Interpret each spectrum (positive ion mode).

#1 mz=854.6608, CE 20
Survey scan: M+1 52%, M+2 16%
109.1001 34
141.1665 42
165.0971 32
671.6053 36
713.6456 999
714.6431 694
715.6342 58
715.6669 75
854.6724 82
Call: Lipid: PE 44:3 (C49H92NO8P, [M+H]+). Sum composition; the individual chains are not resolved. Eluted at 6.3 min.
Peak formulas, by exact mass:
m/z 713.6456 C47H85O4+
m/z 714.6431 C46H84NO4+
m/z 715.6342 C43H88O5P+
m/z 854.6724 C49H93NO8P+ (precursor)

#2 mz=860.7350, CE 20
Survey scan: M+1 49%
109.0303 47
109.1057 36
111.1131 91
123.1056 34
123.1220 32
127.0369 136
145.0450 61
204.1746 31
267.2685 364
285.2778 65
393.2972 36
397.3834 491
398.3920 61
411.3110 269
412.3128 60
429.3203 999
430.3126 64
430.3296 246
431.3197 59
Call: Composition C53H98NO7+; not identified further. Eluted at 6.6 min.
Peak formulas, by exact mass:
m/z 267.2685 C18H35O+
m/z 285.2778 C18H37O2+
m/z 397.3834 C29H49+
m/z 411.3110 C24H43O5+
m/z 429.3203 C24H45O6+
m/z 430.3296 C27H44NO3+

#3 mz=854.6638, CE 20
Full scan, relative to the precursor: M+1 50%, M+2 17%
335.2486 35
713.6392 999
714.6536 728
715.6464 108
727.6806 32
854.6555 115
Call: Level 3: PE 44:3 | C49H92NO8P | [M+H]+. Only the total of carbons and double bonds is known. Eluted at 6.3 min.

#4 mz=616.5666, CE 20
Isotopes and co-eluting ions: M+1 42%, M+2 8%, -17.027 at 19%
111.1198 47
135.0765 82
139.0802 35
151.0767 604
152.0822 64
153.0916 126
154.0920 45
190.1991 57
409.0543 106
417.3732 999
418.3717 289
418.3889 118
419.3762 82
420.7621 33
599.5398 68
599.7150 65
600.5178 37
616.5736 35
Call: Composition C40H74NO3+; not identified further. Eluted at 7.3 min.
Peak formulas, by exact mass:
m/z 151.0767 C9H11O2+
m/z 153.0916 C9H13O2+
m/z 417.3732 C28H49O2+
m/z 418.3717 C27H48NO2+
m/z 599.5398 C40H71O3+ (NH3 lost)
m/z 616.5736 C40H74NO3+ (precursor)

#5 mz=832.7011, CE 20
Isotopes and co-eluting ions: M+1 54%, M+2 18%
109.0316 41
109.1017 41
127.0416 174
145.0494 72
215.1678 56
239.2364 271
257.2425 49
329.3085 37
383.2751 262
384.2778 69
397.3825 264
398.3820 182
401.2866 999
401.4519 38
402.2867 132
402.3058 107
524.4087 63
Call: Likely formula C51H90O7 ([M+NH4]+, ion C51H94NO7+). Eluted at 6.2 min.
Chance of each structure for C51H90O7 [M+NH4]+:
CCC(CCC(C)C1CCC2C3CC=C4CC(OC5OC(COC(=O)CCCCCCCCCCCCC(C)C)C(O)C(O)C5O)CCC4(C)C3CCC12C)C(C)C 6%
CCCCCCCCCCCCCCCC(=O)OC1C(OC2CCC3(C)C(=CCC4C3CCC3(C)C(C(C)CCC(CC)C(C)C)CCC43)C2)OC(CO)C(O)C1O 5%
CCCCCCCCCCCCCCCC(=O)OC1C(CO)OC(OC2CCC3(C)C(=CCC4C3CCC3(C)C(C(C)CCC(CC)C(C)C)CCC43)C2)C(O)C1O 4%
CCCCCCCCCCCCCCCC(=O)OCC1OC(OC2C=C3CCC4C(CCC5(C)C(C(C)CCC(CC)C(C)C)CCC45)C3(C)CC2)C(O)C(O)C1O (in silico) 3%
something else 82%
Peak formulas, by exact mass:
m/z 109.1017 C8H13+
m/z 145.0494 C6H9O4+
m/z 239.2364 C16H31O+
m/z 397.3825 C29H49+
m/z 398.3820 C28H48N+
m/z 402.2867 C21H40NO6+

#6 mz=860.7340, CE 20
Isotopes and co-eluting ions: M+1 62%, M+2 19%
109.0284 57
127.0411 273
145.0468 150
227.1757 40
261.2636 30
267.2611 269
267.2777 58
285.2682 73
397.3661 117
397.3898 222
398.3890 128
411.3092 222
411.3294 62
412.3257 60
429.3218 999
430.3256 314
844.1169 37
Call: Composition C53H98NO7+; not identified further. Eluted at 6.6 min.
Peak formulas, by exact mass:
m/z 109.0284 C6H5O2+
m/z 397.3661 C25H49O3+
m/z 411.3294 C28H43O2+
m/z 412.3257 C27H42NO2+
m/z 429.3218 C24H45O6+

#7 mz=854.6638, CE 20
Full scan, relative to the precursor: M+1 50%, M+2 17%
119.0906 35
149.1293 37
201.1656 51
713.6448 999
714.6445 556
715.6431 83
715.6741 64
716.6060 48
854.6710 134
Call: Fragments are those of a phosphatidylethanolamine. Mass fits PE 44:3, C49H92NO8P, as [M+H]+. Eluted at 6.3 min.
Peak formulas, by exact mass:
m/z 201.1656 C15H21+
m/z 713.6448 C47H85O4+
m/z 854.6710 C49H93NO8P+ (precursor)

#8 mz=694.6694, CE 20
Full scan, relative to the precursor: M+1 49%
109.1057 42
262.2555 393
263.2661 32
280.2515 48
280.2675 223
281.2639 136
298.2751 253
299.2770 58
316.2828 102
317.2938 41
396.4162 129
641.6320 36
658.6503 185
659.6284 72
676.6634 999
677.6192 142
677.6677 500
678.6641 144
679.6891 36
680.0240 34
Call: Likely formula C44H87NO4 ([M+H]+, ion C44H88NO4+). Eluted at 6.4 min.
Peak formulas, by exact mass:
m/z 262.2555 C18H32N+
m/z 298.2751 C18H36NO2+
m/z 316.2828 C18H38NO3+
m/z 396.4162 C26H54NO+
m/z 658.6503 C44H84NO2+ (2 H2O lost)
m/z 659.6284 C44H83O3+ (H2O + NH3 lost)
m/z 676.6634 C44H86NO3+ (H2O lost)

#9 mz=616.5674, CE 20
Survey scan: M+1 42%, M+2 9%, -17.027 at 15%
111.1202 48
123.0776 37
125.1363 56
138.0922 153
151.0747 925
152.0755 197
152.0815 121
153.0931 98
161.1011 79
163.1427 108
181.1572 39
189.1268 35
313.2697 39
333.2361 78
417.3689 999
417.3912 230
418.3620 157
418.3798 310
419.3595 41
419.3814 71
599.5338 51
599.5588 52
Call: Likely formula C40H70O3 ([M+NH4]+, ion C40H74NO3+). Eluted at 7.3 min.
Chance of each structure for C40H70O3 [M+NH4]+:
CCCCCCCCCCCC(=O)Oc1cc2c(c(C)c1C)OC(C)(CCCC(C)CCCC(C)CCCC(C)C)CC2 (in silico) 14%
CCCCCCCCCCCC(=O)Oc1cc(C)c2c(c1C)CCC(C)(CCCC(C)CCCC(C)CCCC(C)C)O2 (in silico) 6%
something else 80%
Peak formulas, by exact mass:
m/z 151.0747 C9H11O2+
m/z 417.3689 C28H49O2+
m/z 599.5338 C40H71O3+ (NH3 lost)

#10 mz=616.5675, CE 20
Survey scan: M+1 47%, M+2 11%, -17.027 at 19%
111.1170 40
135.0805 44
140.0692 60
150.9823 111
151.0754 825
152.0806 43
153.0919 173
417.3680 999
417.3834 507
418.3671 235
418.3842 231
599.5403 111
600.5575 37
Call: Composition C40H74NO3+; not identified further. Eluted at 7.4 min.
Peak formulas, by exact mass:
m/z 111.1170 C8H15+
m/z 135.0805 C9H11O+
m/z 151.0754 C9H11O2+
m/z 153.0919 C9H13O2+
m/z 417.3680 C28H49O2+
m/z 418.3671 C27H48NO2+
m/z 599.5403 C40H71O3+ (NH3 lost)

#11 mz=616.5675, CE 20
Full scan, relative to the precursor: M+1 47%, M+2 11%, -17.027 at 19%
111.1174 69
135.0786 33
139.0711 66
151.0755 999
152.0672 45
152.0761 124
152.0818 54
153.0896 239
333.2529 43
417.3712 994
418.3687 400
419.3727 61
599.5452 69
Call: Composition C40H74NO3+; not identified further. Eluted at 7.4 min.
Peak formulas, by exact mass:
m/z 111.1174 C8H15+
m/z 151.0755 C9H11O2+
m/z 153.0896 C9H13O2+
m/z 417.3712 C28H49O2+
m/z 418.3687 C27H48NO2+
m/z 599.5452 C40H71O3+ (NH3 lost)

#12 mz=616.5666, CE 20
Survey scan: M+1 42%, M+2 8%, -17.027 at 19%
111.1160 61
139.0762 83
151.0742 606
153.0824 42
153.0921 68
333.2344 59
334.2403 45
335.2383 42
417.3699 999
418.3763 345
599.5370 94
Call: Likely formula C40H70O3 ([M+NH4]+, ion C40H74NO3+). Eluted at 7.3 min.
Chance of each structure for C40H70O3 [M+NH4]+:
CCCCCCCCCCCC(=O)Oc1cc2c(c(C)c1C)OC(C)(CCCC(C)CCCC(C)CCCC(C)C)CC2 (in silico) 14%
CCCCCCCCCCCC(=O)Oc1cc(C)c2c(c1C)CCC(C)(CCCC(C)CCCC(C)CCCC(C)C)O2 (in silico) 6%
something else 80%
Peak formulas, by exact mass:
m/z 111.1160 C8H15+
m/z 139.0762 C8H11O2+
m/z 151.0742 C9H11O2+
m/z 153.0921 C9H13O2+
m/z 334.2403 C20H32NO3+
m/z 417.3699 C28H49O2+
m/z 599.5370 C40H71O3+ (NH3 lost)

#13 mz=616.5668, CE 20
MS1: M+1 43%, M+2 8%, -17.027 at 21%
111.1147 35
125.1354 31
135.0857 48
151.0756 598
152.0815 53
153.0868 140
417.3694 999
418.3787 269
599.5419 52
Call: Likely formula C40H70O3 ([M+NH4]+, ion C40H74NO3+). Eluted at 7.4 min.
Chance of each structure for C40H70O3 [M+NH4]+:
CCCCCCCCCCCC(=O)Oc1cc2c(c(C)c1C)OC(C)(CCCC(C)CCCC(C)CCCC(C)C)CC2 (in silico) 14%
CCCCCCCCCCCC(=O)Oc1cc(C)c2c(c1C)CCC(C)(CCCC(C)CCCC(C)CCCC(C)C)O2 (in silico) 6%
something else 80%
Peak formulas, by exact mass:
m/z 151.0756 C9H11O2+
m/z 417.3694 C28H49O2+
m/z 599.5419 C40H71O3+ (NH3 lost)

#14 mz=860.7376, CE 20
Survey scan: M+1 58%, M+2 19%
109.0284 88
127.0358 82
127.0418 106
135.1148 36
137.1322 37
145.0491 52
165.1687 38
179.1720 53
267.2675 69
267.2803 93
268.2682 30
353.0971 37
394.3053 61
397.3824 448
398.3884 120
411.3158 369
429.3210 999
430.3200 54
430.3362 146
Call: Composition C53H98NO7+; not identified further. Class: Steroids and steroid derivatives. Eluted at 6.7 min.
Peak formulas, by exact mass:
m/z 109.0284 C6H5O2+
m/z 145.0491 C6H9O4+
m/z 267.2675 C18H35O+
m/z 397.3824 C29H49+
m/z 429.3210 C24H45O6+
m/z 430.3200 C23H44NO6+
m/z 430.3362 C27H44NO3+

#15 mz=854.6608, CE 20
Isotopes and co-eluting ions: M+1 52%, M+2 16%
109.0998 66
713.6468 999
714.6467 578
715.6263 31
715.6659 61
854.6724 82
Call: phosphatidylethanolamine; PE 44:3; C49H92NO8P; [M+H]+. Eluted at 6.3 min.
Peak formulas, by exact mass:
m/z 109.0998 C8H13+
m/z 713.6468 C47H85O4+
m/z 854.6724 C49H93NO8P+ (precursor)

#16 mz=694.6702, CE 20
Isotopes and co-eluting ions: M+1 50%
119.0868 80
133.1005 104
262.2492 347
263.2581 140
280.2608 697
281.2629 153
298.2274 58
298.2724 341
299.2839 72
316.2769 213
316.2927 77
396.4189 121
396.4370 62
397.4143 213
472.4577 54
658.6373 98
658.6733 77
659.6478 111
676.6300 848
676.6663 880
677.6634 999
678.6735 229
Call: Likely formula C44H87NO4 ([M+H]+, ion C44H88NO4+). Eluted at 6.4 min.
Peak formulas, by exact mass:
m/z 119.0868 C9H11+
m/z 133.1005 C10H13+
m/z 280.2608 C18H34NO+
m/z 298.2724 C18H36NO2+
m/z 396.4189 C26H54NO+
m/z 676.6663 C44H86NO3+ (H2O lost)

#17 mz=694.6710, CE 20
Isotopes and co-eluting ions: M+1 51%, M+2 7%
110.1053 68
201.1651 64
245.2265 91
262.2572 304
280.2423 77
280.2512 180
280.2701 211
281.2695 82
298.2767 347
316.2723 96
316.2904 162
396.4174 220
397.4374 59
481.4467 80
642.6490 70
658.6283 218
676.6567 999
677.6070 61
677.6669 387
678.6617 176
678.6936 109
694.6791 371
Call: Likely formula C44H87NO4 ([M+H]+, ion C44H88NO4+). Eluted at 6.4 min.
Peak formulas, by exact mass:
m/z 201.1651 C15H21+
m/z 245.2265 C18H29+
m/z 298.2767 C18H36NO2+
m/z 396.4174 C26H54NO+
m/z 397.4374 C27H57O+
m/z 676.6567 C44H86NO3+ (H2O lost)
m/z 694.6791 C44H88NO4+ (precursor)

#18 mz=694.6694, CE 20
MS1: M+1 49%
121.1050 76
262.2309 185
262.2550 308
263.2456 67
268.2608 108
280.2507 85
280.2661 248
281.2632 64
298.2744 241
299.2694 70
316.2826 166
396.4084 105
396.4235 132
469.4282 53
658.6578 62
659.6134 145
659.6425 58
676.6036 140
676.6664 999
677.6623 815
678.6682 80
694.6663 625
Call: Likely formula C44H87NO4 ([M+H]+, ion C44H88NO4+). Eluted at 6.4 min.
Peak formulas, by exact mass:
m/z 262.2550 C18H32N+
m/z 268.2608 C17H34NO+
m/z 280.2661 C18H34NO+
m/z 298.2744 C18H36NO2+
m/z 316.2826 C18H38NO3+
m/z 396.4235 C26H54NO+
m/z 469.4282 C29H57O4+
m/z 676.6664 C44H86NO3+ (H2O lost)
m/z 694.6663 C44H88NO4+ (precursor)

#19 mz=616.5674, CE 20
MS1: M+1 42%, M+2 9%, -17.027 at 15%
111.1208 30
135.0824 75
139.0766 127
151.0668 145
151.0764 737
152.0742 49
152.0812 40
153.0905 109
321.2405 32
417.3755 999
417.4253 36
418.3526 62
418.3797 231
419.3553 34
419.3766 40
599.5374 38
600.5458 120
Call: Likely formula C40H70O3 ([M+NH4]+, ion C40H74NO3+). Eluted at 7.3 min.
Chance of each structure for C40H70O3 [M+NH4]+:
CCCCCCCCCCCC(=O)Oc1cc2c(c(C)c1C)OC(C)(CCCC(C)CCCC(C)CCCC(C)C)CC2 (in silico) 14%
CCCCCCCCCCCC(=O)Oc1cc(C)c2c(c1C)CCC(C)(CCCC(C)CCCC(C)CCCC(C)C)O2 (in silico) 6%
something else 80%
Peak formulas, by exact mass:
m/z 139.0766 C8H11O2+
m/z 151.0764 C9H11O2+
m/z 153.0905 C9H13O2+
m/z 417.3755 C28H49O2+

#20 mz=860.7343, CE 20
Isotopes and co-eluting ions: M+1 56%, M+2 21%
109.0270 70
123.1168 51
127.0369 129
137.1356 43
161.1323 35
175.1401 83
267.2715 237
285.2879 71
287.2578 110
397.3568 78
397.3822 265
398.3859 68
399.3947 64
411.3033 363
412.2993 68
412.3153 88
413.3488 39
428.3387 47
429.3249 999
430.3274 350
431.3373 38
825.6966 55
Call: Composition C53H98NO7+; not identified further. Eluted at 6.6 min.
Peak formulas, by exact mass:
m/z 109.0270 C6H5O2+
m/z 123.1168 C9H15+
m/z 287.2578 C17H35O3+
m/z 397.3822 C29H49+
m/z 399.3947 C29H51+
m/z 411.3033 C31H39+
m/z 412.2993 C30H38N+
m/z 428.3387 C24H46NO5+
m/z 825.6966 C53H93O6+ (H2O + NH3 lost)

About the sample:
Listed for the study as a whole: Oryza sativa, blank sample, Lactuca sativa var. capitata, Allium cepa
Acquired on: Waters Xevo G2 Q-Tof
Run details: organism: Cucurbita pepo var. melopepo; tissue: pericarp
Title: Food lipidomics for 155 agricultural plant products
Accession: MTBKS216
